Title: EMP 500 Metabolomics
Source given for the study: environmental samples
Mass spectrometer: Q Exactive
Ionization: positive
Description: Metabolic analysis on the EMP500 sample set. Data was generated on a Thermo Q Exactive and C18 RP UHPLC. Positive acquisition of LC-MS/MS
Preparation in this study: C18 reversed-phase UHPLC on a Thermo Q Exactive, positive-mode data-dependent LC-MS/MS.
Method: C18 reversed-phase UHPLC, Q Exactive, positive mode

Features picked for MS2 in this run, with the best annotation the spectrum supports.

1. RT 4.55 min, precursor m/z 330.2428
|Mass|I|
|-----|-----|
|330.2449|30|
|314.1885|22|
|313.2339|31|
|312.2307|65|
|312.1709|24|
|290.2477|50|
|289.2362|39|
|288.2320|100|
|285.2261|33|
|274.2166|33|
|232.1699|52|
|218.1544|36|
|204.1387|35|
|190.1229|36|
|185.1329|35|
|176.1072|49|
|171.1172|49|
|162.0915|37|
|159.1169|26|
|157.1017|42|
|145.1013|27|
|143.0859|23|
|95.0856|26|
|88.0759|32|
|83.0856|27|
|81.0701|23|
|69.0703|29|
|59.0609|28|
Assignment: Likely formula C21H31NO2 ([M+H]+, ion C21H32NO2+).
Fragment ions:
  69.0703: C5H9+
  81.0701: C6H9+
  83.0856: C6H11+
  88.0759: C4H10NO+
  95.0856: C7H11+
  143.0859: C11H11+
  145.1013: C11H13+
  157.1017: C12H13+
  159.1169: C12H15+
  162.0915: C10H12NO+
  171.1172: C13H15+
  176.1072: C11H14NO+
  185.1329: C14H17+
  190.1229: C12H16NO+
  204.1387: C13H18NO+
  218.1544: C14H20NO+
  232.1699: C15H22NO+
  274.2166: C18H28NO+
  288.2320: C19H30NO+
  312.2307: C21H30NO+
  330.2449: C21H32NO2+ (precursor)

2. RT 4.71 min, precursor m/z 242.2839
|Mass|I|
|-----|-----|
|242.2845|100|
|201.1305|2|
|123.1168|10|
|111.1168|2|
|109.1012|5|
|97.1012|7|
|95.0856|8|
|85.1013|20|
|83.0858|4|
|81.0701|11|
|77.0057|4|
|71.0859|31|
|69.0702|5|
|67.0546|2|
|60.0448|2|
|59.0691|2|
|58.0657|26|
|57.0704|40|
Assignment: Ion formula C16H36N+; adduct and structure open.
Fragment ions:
  57.0704: C4H9+
  69.0702: C5H9+
  71.0859: C5H11+
  83.0858: C6H11+
  85.1013: C6H13+
  97.1012: C7H13+
  111.1168: C8H15+
  242.2845: C16H36N+ (precursor)

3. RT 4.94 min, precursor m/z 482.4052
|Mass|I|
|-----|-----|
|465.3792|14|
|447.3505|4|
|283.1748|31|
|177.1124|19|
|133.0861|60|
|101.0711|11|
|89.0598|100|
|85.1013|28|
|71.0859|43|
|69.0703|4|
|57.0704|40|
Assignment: Likely formula C25H52O7 ([M+NH4]+, ion C25H56NO7+). Likely class: Organooxygen compounds.
Structure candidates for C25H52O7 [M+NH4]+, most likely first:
  CCCCCCCCCCCCCOCCOCCOCCOCCOCCOCCO, p=0.30
  CC(C)CCCCCCCCCCOCCOCCOCCOCCOCCOCCO, p=0.11
  other, p=0.59
Fragment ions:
  57.0704: C4H9+
  69.0703: C5H9+
  71.0859: C5H11+
  85.1013: C6H13+
  283.1748: C12H27O7+
  465.3792: C25H53O7+

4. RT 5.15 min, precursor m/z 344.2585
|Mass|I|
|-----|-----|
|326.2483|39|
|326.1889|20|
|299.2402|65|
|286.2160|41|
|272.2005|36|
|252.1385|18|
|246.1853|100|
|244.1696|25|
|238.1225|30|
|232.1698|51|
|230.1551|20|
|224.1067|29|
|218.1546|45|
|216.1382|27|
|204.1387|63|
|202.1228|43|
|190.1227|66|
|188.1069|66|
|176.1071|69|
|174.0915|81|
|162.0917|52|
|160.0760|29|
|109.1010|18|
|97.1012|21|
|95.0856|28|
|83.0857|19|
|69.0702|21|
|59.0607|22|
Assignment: Ion formula C22H34NO2+; adduct and structure open.
Fragment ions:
  69.0702: C5H9+
  83.0857: C6H11+
  95.0856: C7H11+
  97.1012: C7H13+
  109.1010: C8H13+
  160.0760: C10H10NO+
  162.0917: C10H12NO+
  174.0915: C11H12NO+
  176.1071: C11H14NO+
  188.1069: C12H14NO+
  190.1227: C12H16NO+
  202.1228: C13H16NO+
  204.1387: C13H18NO+
  216.1382: C14H18NO+
  218.1546: C14H20NO+
  230.1551: C15H20NO+
  232.1698: C15H22NO+
  244.1696: C16H22NO+
  246.1853: C16H24NO+
  272.2005: C18H26NO+
  286.2160: C19H28NO+
  326.2483: C22H32NO+

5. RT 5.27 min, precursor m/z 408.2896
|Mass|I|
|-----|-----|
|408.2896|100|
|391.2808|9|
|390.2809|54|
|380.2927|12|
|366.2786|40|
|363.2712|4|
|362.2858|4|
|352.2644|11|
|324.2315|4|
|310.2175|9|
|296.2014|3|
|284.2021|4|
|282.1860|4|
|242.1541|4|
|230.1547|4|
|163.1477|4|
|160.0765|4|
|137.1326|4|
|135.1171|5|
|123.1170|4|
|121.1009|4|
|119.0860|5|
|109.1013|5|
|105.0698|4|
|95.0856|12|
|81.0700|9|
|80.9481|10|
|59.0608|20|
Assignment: Ion formula C27H38NO2+; adduct and structure open.
Fragment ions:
  81.0700: C6H9+
  95.0856: C7H11+
  105.0698: C8H9+
  109.1013: C8H13+
  119.0860: C9H11+
  121.1009: C9H13+
  123.1170: C9H15+
  135.1171: C10H15+
  137.1326: C10H17+
  160.0765: C10H10NO+
  163.1477: C12H19+
  230.1547: C15H20NO+
  242.1541: C16H20NO+
  282.1860: C19H24NO+
  284.2021: C19H26NO+
  296.2014: C20H26NO+
  310.2175: C21H28NO+
  324.2315: C22H30NO+
  352.2644: C24H34NO+
  362.2858: C26H36N+
  363.2712: C26H35O+
  366.2786: C25H36NO+
  380.2927: C26H38NO+
  390.2809: C27H36NO+
  408.2896: C27H38NO2+ (precursor)

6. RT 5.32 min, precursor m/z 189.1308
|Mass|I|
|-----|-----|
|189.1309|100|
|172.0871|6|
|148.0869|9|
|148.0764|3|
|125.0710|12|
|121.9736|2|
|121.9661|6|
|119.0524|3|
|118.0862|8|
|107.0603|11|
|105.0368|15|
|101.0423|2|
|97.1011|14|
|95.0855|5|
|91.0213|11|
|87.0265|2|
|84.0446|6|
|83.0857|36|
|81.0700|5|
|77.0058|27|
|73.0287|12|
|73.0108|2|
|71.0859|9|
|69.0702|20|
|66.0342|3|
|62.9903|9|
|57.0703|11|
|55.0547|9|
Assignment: Likely formula C10H20OS ([M+H]+, ion C10H21OS+).
Fragment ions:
  55.0547: C4H7+
  57.0703: C4H9+
  62.9903: CH3OS+
  69.0702: C5H9+
  71.0859: C5H11+
  73.0108: C3H5S+
  77.0058: C2H5OS+
  81.0700: C6H9+
  83.0857: C6H11+
  87.0265: C4H7S+
  91.0213: C3H7OS+
  95.0855: C7H11+
  97.1011: C7H13+
  101.0423: C5H9S+
  105.0368: C4H9OS+
  119.0524: C5H11OS+
  189.1309: C10H21OS+ (precursor)

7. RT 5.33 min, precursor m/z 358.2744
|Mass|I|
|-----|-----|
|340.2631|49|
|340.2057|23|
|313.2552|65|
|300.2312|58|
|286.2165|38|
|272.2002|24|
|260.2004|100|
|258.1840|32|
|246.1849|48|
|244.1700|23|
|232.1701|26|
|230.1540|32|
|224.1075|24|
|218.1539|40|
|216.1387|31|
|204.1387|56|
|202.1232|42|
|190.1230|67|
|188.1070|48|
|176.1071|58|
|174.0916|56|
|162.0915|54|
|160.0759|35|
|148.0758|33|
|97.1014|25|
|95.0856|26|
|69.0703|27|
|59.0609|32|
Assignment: Best ion formula, uncertain: C23H36NO2+.
Fragment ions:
  69.0703: C5H9+
  95.0856: C7H11+
  97.1014: C7H13+
  148.0758: C9H10NO+
  160.0759: C10H10NO+
  162.0915: C10H12NO+
  174.0916: C11H12NO+
  176.1071: C11H14NO+
  188.1070: C12H14NO+
  190.1230: C12H16NO+
  202.1232: C13H16NO+
  204.1387: C13H18NO+
  216.1387: C14H18NO+
  218.1539: C14H20NO+
  230.1540: C15H20NO+
  232.1701: C15H22NO+
  244.1700: C16H22NO+
  246.1849: C16H24NO+
  258.1840: C17H24NO+
  260.2004: C17H26NO+
  272.2002: C18H26NO+
  286.2165: C19H28NO+
  300.2312: C20H30NO+
  313.2552: C22H33O+
  340.2631: C23H34NO+

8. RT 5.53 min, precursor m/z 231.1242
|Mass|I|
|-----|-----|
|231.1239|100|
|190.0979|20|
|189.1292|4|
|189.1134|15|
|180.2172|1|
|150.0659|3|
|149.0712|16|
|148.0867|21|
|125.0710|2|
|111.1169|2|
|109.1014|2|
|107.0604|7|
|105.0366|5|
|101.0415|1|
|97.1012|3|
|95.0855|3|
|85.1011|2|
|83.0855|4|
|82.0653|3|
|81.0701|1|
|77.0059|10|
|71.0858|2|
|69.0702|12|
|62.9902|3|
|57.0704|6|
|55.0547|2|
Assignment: Ion formula C12H15N4O+; adduct and structure open.
Fragment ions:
  55.0547: C4H7+
  57.0704: C4H9+
  69.0702: C5H9+
  71.0858: C5H11+
  81.0701: C6H9+
  82.0653: C5H8N+
  83.0855: C6H11+
  95.0855: C7H11+
  107.0604: C6H7N2+
  109.1014: C8H13+
  125.0710: C6H9N2O+
  148.0867: C8H10N3+
  149.0712: C8H9N2O+
  150.0659: C7H8N3O+
  189.1134: C10H13N4+
  190.0979: C10H12N3O+
  231.1239: C12H15N4O+ (precursor)
